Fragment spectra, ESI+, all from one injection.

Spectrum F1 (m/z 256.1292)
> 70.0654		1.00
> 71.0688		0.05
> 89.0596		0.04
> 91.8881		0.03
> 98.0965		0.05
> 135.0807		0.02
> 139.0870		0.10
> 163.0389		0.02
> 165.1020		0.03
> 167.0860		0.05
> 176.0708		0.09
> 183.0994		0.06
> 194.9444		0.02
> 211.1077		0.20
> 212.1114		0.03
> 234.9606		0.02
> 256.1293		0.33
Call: Ion formula C11H18N3O4+; adduct and structure open. Retention time: 1.7 min.
Peak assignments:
- 70.0654 = C4H8N+
- 98.0965 = C6H12N+
- 139.0870 = C7H11N2O+
- 176.0708 = C10H10NO2+ (CH8N2O2 lost)
- 211.1077 = C10H15N2O3+ (CH3NO lost)
- 256.1293 = precursor

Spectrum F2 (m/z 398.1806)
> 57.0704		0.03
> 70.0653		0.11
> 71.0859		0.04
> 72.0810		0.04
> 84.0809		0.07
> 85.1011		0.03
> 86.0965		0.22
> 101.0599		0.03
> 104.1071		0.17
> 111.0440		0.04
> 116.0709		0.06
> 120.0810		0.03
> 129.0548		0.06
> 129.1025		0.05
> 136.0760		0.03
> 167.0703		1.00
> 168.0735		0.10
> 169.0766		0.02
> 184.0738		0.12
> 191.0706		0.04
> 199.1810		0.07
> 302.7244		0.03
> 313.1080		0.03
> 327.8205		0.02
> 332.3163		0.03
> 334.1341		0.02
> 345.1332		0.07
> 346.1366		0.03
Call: Ion formula C19H28NO8+; adduct and structure open. Retention time: 2.2 min.
Peak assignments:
- 71.0859 = C5H11+
- 111.0440 = C6H7O2+
- 129.0548 = C6H9O3+
- 167.0703 = C9H11O3+
- 184.0738 = C9H12O4+•
- 191.0706 = C11H11O3+
- 345.1332 = C19H21O6+ (2 H2O + NH3 lost)

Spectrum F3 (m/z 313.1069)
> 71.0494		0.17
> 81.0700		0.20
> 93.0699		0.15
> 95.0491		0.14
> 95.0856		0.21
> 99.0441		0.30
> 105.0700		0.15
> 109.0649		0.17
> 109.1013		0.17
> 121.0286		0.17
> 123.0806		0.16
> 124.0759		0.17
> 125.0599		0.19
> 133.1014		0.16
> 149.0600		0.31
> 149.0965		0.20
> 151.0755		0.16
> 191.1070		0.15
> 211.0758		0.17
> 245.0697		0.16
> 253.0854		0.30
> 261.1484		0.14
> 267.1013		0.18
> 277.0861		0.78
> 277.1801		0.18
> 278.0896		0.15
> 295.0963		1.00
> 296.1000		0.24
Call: Ion formula C18H17O5+; adduct and structure open. Retention time: 3.0 min.
Peak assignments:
- 71.0494 = C4H7O+
- 81.0700 = C6H9+
- 93.0699 = C7H9+
- 95.0491 = C6H7O+
- 95.0856 = C7H11+
- 99.0441 = C5H7O2+
- 105.0700 = C8H9+
- 109.0649 = C7H9O+
- 121.0286 = C7H5O2+
- 123.0806 = C8H11O+
- 125.0599 = C7H9O2+
- 133.1014 = C10H13+
- 149.0600 = C9H9O2+
- 149.0965 = C10H13O+
- 151.0755 = C9H11O2+
- 211.0758 = C14H11O2+
- 253.0854 = C16H13O3+ (C2H4O2 lost)
- 267.1013 = C17H15O3+ (CH2O2 lost)
- 277.0861 = C18H13O3+ (2 H2O lost)
- 295.0963 = C18H15O4+ (H2O lost)

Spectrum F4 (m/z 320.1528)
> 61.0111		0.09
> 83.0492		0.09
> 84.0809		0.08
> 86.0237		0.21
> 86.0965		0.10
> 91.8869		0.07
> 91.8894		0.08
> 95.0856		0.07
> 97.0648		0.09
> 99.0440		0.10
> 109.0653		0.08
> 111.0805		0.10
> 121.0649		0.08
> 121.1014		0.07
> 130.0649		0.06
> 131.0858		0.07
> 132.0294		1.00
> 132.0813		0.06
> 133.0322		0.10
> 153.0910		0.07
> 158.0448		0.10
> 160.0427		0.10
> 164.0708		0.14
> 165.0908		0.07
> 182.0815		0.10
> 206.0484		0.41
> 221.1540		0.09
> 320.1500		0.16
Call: C14H26NO5S+; most likely C14H25NO5S as [M+H]+. No structure assigned. Retention time: 2.7 min.
Candidates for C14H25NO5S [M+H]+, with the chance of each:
- 0.17 CCCCCC(=O)CC(NC(CCSC)C(=O)O)C(=O)O (in silico)
- 0.83 none of these
Peak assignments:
- 61.0111 = C2H5S+
- 83.0492 = C5H7O+
- 84.0809 = C5H10N+
- 86.0237 = C3H4NO2+
- 86.0965 = C5H12N+
- 95.0856 = C7H11+
- 97.0648 = C6H9O+
- 99.0440 = C5H7O2+
- 109.0653 = C7H9O+
- 111.0805 = C7H11O+
- 121.0649 = C8H9O+
- 121.1014 = C9H13+
- 130.0649 = C9H8N+
- 131.0858 = C10H11+
- 132.0294 = C4H6NO4+
- 132.0813 = C9H10N+
- 153.0910 = C9H13O2+
- 158.0448 = C6H8NO4+
- 160.0427 = C6H10NO2S+
- 164.0708 = C9H10NO2+
- 165.0908 = C10H13O2+
- 182.0815 = C9H12NO3+
- 206.0484 = C7H12NO4S+
- 221.1540 = C14H21O2+ (H5NO3S lost)
- 320.1500 = precursor

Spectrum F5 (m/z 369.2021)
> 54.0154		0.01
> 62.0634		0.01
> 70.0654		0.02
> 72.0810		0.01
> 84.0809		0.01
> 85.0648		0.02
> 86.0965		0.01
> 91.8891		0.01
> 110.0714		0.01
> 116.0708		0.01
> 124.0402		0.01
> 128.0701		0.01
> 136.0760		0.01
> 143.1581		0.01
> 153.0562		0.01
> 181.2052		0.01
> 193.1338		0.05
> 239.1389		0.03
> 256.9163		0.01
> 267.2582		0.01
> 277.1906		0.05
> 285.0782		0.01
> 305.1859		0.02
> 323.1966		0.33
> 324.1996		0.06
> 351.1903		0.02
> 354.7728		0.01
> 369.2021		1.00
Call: C18H29N2O6+; most likely C18H28N2O6 as [M+H]+. No structure assigned. Retention time: 2.0 min.
Peak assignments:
- 70.0654 = C4H8N+
- 72.0810 = C4H10N+
- 84.0809 = C5H10N+
- 85.0648 = C5H9O+
- 193.1338 = C11H17N2O+
- 239.1389 = C12H19N2O3+
- 277.1906 = C16H25N2O2+ (C2H4O4 lost)
- 305.1859 = C17H25N2O3+ (CH2O2 + H2O lost)
- 323.1966 = C17H27N2O4+ (CH2O2 lost)
- 369.2021 = precursor

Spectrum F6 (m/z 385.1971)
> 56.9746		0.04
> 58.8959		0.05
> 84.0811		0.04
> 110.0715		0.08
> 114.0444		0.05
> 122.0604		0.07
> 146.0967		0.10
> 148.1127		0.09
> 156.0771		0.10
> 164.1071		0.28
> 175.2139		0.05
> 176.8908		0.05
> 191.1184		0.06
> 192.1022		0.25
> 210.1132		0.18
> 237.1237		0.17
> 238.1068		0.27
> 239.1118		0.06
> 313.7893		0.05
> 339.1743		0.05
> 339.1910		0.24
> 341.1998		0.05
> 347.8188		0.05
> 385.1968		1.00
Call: Best ion formula, uncertain: C18H29N2O7+. Retention time: 1.2 min.
Peak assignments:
- 84.0811 = C5H10N+
- 122.0604 = C7H8NO+
- 146.0967 = C10H12N+
- 148.1127 = C10H14N+
- 164.1071 = C10H14NO+
- 191.1184 = C11H15N2O+
- 192.1022 = C11H14NO2+
- 210.1132 = C11H16NO3+
- 237.1237 = C12H17N2O3+
- 238.1068 = C12H16NO4+
- 339.1910 = C17H27N2O5+ (CH2O2 lost)
- 385.1968 = precursor

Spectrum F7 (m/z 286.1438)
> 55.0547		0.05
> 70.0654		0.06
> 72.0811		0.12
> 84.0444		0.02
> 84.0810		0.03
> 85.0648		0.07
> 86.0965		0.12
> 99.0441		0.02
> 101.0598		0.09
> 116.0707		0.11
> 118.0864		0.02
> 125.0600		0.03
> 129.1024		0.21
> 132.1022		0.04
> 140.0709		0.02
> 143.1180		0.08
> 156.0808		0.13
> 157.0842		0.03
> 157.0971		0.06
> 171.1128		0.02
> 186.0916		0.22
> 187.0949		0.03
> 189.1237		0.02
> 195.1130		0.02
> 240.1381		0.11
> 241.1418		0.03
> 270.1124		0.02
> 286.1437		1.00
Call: Ion formula C17H20NO3+; adduct and structure open. Retention time: 2.2 min.
Peak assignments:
- 55.0547 = C4H7+
- 70.0654 = C4H8N+
- 72.0811 = C4H10N+
- 84.0444 = C4H6NO+
- 84.0810 = C5H10N+
- 85.0648 = C5H9O+
- 86.0965 = C5H12N+
- 99.0441 = C5H7O2+
- 101.0598 = C5H9O2+
- 116.0707 = C5H10NO2+
- 118.0864 = C5H12NO2+
- 125.0600 = C7H9O2+
- 132.1022 = C6H14NO2+
- 140.0709 = C7H10NO2+
- 156.0808 = C11H10N+
- 186.0916 = C12H12NO+
- 240.1381 = C16H18NO+ (CH2O2 lost)
- 270.1124 = C16H16NO3+ (CH4 lost)
- 286.1437 = precursor

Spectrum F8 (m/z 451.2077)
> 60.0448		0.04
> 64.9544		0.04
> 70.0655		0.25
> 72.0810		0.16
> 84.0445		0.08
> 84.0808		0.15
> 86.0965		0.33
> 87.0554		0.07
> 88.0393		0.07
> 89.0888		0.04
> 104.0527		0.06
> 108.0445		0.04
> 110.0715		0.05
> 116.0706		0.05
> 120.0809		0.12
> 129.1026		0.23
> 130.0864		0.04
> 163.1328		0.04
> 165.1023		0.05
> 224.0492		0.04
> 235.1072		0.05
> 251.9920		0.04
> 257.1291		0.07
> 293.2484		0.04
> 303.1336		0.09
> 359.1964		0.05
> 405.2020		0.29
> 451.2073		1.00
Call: Ion C22H31N2O8+; neutral C22H30N2O8, RDBE 9; structure open. Retention time: 2.3 min.
Peak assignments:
- 60.0448 = C2H6NO+
- 70.0655 = C4H8N+
- 72.0810 = C4H10N+
- 84.0445 = C4H6NO+
- 84.0808 = C5H10N+
- 86.0965 = C5H12N+
- 87.0554 = C3H7N2O+
- 88.0393 = C3H6NO2+
- 108.0445 = C6H6NO+
- 116.0706 = C5H10NO2+
- 120.0809 = C8H10N+
- 129.1026 = C6H13N2O+
- 130.0864 = C6H12NO2+
- 163.1328 = C8H19O3+
- 165.1023 = C9H13N2O+
- 235.1072 = C12H15N2O3+
- 257.1291 = C15H17N2O2+
- 303.1336 = C16H19N2O4+
- 359.1964 = C20H27N2O4+ (C2H4O4 lost)
- 405.2020 = C21H29N2O6+ (CH2O2 lost)
- 451.2073 = precursor

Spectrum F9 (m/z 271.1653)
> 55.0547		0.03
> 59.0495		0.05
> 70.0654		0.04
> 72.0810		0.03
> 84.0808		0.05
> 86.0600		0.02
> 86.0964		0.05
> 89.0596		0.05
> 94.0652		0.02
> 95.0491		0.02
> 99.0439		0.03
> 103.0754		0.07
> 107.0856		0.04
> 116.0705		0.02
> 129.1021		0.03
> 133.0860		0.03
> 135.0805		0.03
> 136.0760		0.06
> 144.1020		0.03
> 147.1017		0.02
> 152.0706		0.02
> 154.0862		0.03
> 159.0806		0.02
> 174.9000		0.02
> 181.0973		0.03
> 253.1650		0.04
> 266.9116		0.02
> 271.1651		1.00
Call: Best ion formula, uncertain: C13H23N2O4+. Retention time: 2.1 min.
Peak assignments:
- 55.0547 = C4H7+
- 59.0495 = C3H7O+
- 70.0654 = C4H8N+
- 72.0810 = C4H10N+
- 84.0808 = C5H10N+
- 86.0600 = C4H8NO+
- 86.0964 = C5H12N+
- 89.0596 = C4H9O2+
- 94.0652 = C6H8N+
- 95.0491 = C6H7O+
- 99.0439 = C5H7O2+
- 103.0754 = C5H11O2+
- 107.0856 = C8H11+
- 116.0705 = C5H10NO2+
- 129.1021 = C6H13N2O+
- 133.0860 = C6H13O3+
- 135.0805 = C9H11O+
- 136.0760 = C8H10NO+
- 144.1020 = C7H14NO2+
- 147.1017 = C7H15O3+
- 152.0706 = C8H10NO2+
- 154.0862 = C8H12NO2+
- 159.0806 = C11H11O+
- 181.0973 = C9H13N2O2+ (C4H10O2 lost)
- 271.1651 = precursor

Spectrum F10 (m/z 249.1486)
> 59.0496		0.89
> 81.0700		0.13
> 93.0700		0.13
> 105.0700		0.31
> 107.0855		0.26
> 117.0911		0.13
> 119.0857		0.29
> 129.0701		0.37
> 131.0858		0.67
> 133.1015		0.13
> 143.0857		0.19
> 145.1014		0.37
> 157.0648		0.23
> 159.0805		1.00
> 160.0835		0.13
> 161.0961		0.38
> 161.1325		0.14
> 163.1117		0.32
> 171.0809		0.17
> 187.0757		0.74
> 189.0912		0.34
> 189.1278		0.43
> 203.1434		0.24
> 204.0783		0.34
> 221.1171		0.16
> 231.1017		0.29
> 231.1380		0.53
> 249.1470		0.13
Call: Ion formula C15H21O3+; adduct and structure open. Retention time: 2.8 min.
Peak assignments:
- 59.0496 = C3H7O+
- 81.0700 = C6H9+
- 93.0700 = C7H9+
- 105.0700 = C8H9+
- 107.0855 = C8H11+
- 117.0911 = C6H13O2+
- 119.0857 = C9H11+
- 129.0701 = C10H9+
- 131.0858 = C10H11+
- 133.1015 = C10H13+
- 143.0857 = C11H11+
- 145.1014 = C11H13+
- 159.0805 = C11H11O+ (C4H10O2 lost)
- 161.0961 = C11H13O+ (C4H8O2 lost)
- 161.1325 = C12H17+ (C3H4O3 lost)
- 163.1117 = C11H15O+ (C4H6O2 lost)
- 171.0809 = C12H11O+ (C3H10O2 lost)
- 187.0757 = C12H11O2+ (C3H10O lost)
- 189.0912 = C12H13O2+ (C3H8O lost)
- 189.1278 = C13H17O+ (C2H4O2 lost)
- 203.1434 = C14H19O+ (CH2O2 lost)
- 221.1171 = C13H17O3+ (C2H4 lost)
- 231.1380 = C15H19O2+ (H2O lost)
- 249.1470 = precursor

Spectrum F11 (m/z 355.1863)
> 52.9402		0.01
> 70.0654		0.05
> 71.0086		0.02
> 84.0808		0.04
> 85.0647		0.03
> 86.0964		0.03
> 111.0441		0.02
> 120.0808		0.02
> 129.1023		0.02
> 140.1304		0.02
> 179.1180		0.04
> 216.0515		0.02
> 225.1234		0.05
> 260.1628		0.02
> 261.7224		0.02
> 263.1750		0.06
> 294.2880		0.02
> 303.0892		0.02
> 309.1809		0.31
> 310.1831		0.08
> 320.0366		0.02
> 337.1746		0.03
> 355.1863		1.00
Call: Ion C17H27N2O6+; neutral C17H26N2O6, RDBE 6; structure open. Retention time: 1.1 min.
Peak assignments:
- 70.0654 = C4H8N+
- 84.0808 = C5H10N+
- 85.0647 = C5H9O+
- 86.0964 = C5H12N+
- 111.0441 = C6H7O2+
- 120.0808 = C8H10N+
- 129.1023 = C6H13N2O+
- 179.1180 = C10H15N2O+
- 216.0515 = C8H10NO6+
- 225.1234 = C11H17N2O3+
- 263.1750 = C15H23N2O2+ (C2H4O4 lost)
- 309.1809 = C16H25N2O4+ (CH2O2 lost)
- 355.1863 = precursor

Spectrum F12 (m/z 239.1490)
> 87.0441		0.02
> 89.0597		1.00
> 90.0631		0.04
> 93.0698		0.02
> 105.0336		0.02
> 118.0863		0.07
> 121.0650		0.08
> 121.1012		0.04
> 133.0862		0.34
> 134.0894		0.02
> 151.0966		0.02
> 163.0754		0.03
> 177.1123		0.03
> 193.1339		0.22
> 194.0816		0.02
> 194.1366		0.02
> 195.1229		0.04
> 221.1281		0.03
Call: Ion formula C10H23O6+; adduct and structure open. Class: Organooxygen compounds. May be an in-source fragment. Retention time: 0.9 min.
Peak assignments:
- 89.0597 = C4H9O2+
- 121.0650 = C8H9O+
- 133.0862 = C6H13O3+
